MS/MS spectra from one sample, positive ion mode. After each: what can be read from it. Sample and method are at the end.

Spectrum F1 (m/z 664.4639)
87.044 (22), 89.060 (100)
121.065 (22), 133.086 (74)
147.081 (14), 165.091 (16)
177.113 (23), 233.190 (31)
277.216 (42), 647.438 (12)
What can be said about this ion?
Level 3: related to the [M+NH4]+ ion of Nonoxynol-9, CCCCCCCCCc1ccc(OCCOCCOCCOCCOCCOCCOCCOCCOCCO)cc1, with +CH2O (+30.0106 Da). That gives C34H62O11 ([M+NH4]+). The formula is firmer than the structure. Retention 10.4 min.
Peak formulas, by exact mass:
m/z 647.438 C34H63O11+ (NH3 lost)
m/z 277.216 C18H29O2+
m/z 177.113 C8H17O4+
m/z 165.091 C10H13O2+
m/z 147.081 C10H11O+
m/z 133.086 C6H13O3+
m/z 121.065 C8H9O+
m/z 89.060 C4H9O2+
m/z 87.044 C4H7O2+

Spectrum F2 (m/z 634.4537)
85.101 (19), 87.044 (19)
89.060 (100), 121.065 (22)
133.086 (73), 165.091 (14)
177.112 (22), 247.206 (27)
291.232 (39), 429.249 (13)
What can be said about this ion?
Tentative: Nonoxynol-9 (C33H60O10, [M+NH4]+), CCCCCCCCCc1ccc(OCCOCCOCCOCCOCCOCCOCCOCCOCCO)cc1, or a close isomer. (Benzenoids > Phenol ethers). Retention 10.7 min.
Peak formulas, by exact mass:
m/z 291.232 C19H31O2+
m/z 247.206 C17H27O+
m/z 177.112 C8H17O4+
m/z 165.091 C10H13O2+
m/z 133.086 C6H13O3+
m/z 121.065 C8H9O+
m/z 89.060 C4H9O2+
m/z 87.044 C4H7O2+
m/z 85.101 C6H13+

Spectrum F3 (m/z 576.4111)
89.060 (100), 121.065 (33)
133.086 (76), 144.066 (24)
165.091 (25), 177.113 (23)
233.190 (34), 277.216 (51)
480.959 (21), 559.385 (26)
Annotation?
Ion formula C30H58NO9+; adduct and structure open. Retention 10.4 min.
Peak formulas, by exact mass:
m/z 559.385 C30H55O9+ (NH3 lost)
m/z 277.216 C18H29O2+
m/z 233.190 C16H25O+
m/z 177.113 C8H17O4+
m/z 165.091 C10H13O2+
m/z 133.086 C6H13O3+
m/z 121.065 C8H9O+
m/z 89.060 C4H9O2+

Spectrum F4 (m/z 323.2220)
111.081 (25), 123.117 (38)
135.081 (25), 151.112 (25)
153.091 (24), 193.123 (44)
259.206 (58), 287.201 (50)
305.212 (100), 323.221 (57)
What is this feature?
Ion formula C19H31O4+; adduct and structure open. Retention 10.6 min.
Peak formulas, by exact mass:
m/z 323.221 precursor
m/z 305.212 C19H29O3+ (H2O lost)
m/z 287.201 C19H27O2+ (2 H2O lost)
m/z 259.206 C18H27O+ (CH2O2 + H2O lost)
m/z 193.123 C12H17O2+
m/z 153.091 C9H13O2+
m/z 151.112 C10H15O+
m/z 135.081 C9H11O+
m/z 123.117 C9H15+
m/z 111.081 C7H11O+

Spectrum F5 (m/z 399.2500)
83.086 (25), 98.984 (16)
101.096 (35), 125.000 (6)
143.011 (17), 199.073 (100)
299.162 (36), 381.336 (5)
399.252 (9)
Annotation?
[M+H]+ of Tri(butoxyethyl)phosphate (C18H39O7P); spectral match. CCCCOCCOP(=O)(OCCOCCCC)OCCOCCCC. Class: Organic phosphoric acids and derivatives. Retention 10.4 min.
Peak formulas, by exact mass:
m/z 399.252 precursor
m/z 299.162 C12H28O6P+ (*OP(=O)(OCCOCCCC)OCCOCCCC)
m/z 199.073 C6H16O5P+
m/z 143.011 C2H8O5P+
m/z 125.000 C2H6O4P+
m/z 101.096 C6H13O+ (*CCOCCCC)
m/z 98.984 H4O4P+
m/z 83.086 C6H11+

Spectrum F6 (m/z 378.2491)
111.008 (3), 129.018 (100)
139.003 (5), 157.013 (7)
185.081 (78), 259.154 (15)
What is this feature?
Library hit: Tributyl citrate; C18H32O7; [M+NH4]+; CCCCOC(=O)CC(O)(CC(=O)OCCCC)C(=O)OCCCC. Compound class: Carboxylic acids and derivatives. Retention 10.5 min.
Peak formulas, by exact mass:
m/z 259.154 C13H23O5+
m/z 185.081 C9H13O4+
m/z 157.013 C6H5O5+
m/z 129.018 C5H5O4+
m/z 111.008 C5H3O3+

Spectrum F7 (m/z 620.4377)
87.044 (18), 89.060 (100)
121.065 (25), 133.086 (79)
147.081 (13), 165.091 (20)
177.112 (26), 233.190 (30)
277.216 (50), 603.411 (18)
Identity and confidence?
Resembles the [M+NH4]+ spectrum of Nonoxynol-9 (CCCCCCCCCc1ccc(OCCOCCOCCOCCOCCOCCOCCOCCOCCO)cc1, m/z 634.4525); the precursor differs by -CH2. So [M+NH4]+ of C32H58O10. Likely change: one CH2 fewer (demethylated form or lower homolog). The link is tentative. Retention 10.4 min.
Peak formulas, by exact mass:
m/z 603.411 C32H59O10+ (NH3 lost)
m/z 277.216 C18H29O2+
m/z 233.190 C16H25O+
m/z 177.112 C8H17O4+
m/z 165.091 C10H13O2+
m/z 147.081 C10H11O+
m/z 133.086 C6H13O3+
m/z 121.065 C8H9O+
m/z 89.060 C4H9O2+
m/z 87.044 C4H7O2+

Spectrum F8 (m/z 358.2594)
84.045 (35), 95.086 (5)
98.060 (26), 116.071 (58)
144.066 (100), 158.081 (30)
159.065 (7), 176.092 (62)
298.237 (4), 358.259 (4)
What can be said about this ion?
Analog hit: aminoadipic-acid-C12:0 | CCCCCCCCCCCC(=O)NC(CCCC(=O)O)C(=O)O | [M+H]+ | delta +14.0157 | +CH2. Ion C19H36NO5+, neutral C19H35NO5. Most simply one more CH2 (methylated form or homolog), position undetermined. Retention 10.6 min.
Peak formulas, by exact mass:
m/z 358.259 precursor
m/z 298.237 C17H32NO3+ (C2H4O2 lost)
m/z 176.092 C7H14NO4+
m/z 159.065 C7H11O4+
m/z 158.081 C7H12NO3+
m/z 144.066 C6H10NO3+
m/z 116.071 C5H10NO2+
m/z 98.060 C5H8NO+
m/z 95.086 C7H11+
m/z 84.045 C4H6NO+

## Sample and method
Source given for the study: environmental samples
Instrument: Q Exactive
Setting: coral reef, Moorea
Extract: solid-phase extraction (PPL)
Material: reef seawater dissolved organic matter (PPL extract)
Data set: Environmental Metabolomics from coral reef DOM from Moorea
